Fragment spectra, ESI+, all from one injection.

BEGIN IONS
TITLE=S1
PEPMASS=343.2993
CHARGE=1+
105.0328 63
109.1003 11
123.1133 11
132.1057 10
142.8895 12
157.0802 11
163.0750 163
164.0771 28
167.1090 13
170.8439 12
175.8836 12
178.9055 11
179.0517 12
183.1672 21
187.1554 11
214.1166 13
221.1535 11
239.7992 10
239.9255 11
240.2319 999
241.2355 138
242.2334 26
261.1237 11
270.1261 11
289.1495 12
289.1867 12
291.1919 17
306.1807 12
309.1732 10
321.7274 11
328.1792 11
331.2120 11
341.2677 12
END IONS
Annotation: Ion formula C19H39N2O3+; adduct and structure open. Likely class: Carboxylic acids and derivatives. (p = 1.00). Elutes at 4.6 min.
Peak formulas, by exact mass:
105.0328 C7H5O+
163.0750 C10H11O2+ (C9H28N2O lost)
240.2319 C15H30NO+ (C4H9NO2 lost)

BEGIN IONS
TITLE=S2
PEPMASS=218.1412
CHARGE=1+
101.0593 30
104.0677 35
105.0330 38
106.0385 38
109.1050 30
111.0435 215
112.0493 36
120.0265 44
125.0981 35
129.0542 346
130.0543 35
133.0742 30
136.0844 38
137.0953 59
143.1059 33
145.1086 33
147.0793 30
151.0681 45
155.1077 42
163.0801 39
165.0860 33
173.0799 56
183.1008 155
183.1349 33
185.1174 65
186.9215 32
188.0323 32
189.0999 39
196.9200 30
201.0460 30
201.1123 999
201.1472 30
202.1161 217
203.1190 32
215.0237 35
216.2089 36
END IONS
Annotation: Ion formula C10H20NO4+; adduct and structure open. (p = 0.91). Elutes at 3.4 min.
Peak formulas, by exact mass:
111.0435 C6H7O2+ (C4H13NO2 lost)
129.0542 C6H9O3+ (C4H11NO lost)
137.0953 C9H13O+ (CH7NO3 lost)
155.1077 C9H15O2+ (CH5NO2 lost)
173.0799 C8H13O4+ (C2H7N lost)
183.1008 C10H15O3+ (H2O + NH3 lost)
201.1123 C10H17O4+ (NH3 lost)

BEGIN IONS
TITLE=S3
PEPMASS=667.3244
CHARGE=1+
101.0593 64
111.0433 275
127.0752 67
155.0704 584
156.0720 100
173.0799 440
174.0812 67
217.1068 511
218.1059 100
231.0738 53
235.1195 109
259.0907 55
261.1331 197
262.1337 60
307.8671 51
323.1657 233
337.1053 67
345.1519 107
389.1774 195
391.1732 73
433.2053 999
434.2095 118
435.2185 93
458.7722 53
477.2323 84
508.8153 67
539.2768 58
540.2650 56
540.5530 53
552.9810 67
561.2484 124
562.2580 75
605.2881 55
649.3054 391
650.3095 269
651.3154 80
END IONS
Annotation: Likely formula C30H50O16 ([M+H]+, ion C30H51O16+). Likely class: Carboxylic acids and derivatives. (p = 0.91). Elutes at 4.1 min.
Peak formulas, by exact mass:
101.0593 C5H9O2+
111.0433 C6H7O2+
127.0752 C7H11O2+
155.0704 C8H11O3+
173.0799 C8H13O4+
217.1068 C10H17O5+
261.1331 C12H21O6+
337.1053 C20H17O5+
345.1519 C16H25O8+
389.1774 C18H29O9+
433.2053 C20H33O10+
435.2185 C20H35O10+
477.2323 C22H37O11+ (C8H14O5 lost)
539.2768 C28H43O10+ (C2H8O6 lost)
561.2484 C26H41O13+ (C4H10O3 lost)
649.3054 C30H49O15+ (H2O lost)
Ranked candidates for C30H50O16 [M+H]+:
O=C(O)CCCCC(=O)OCCOCCOC(=O)CCCCC(=O)OCCOCCOC(=O)CCCCC(=O)OCCOCCO (in silico) 0.15
none of these 0.85

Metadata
Sample origin: Homo sapiens
Acquired on: maXis
Sample metadata: material: skin swab
Project: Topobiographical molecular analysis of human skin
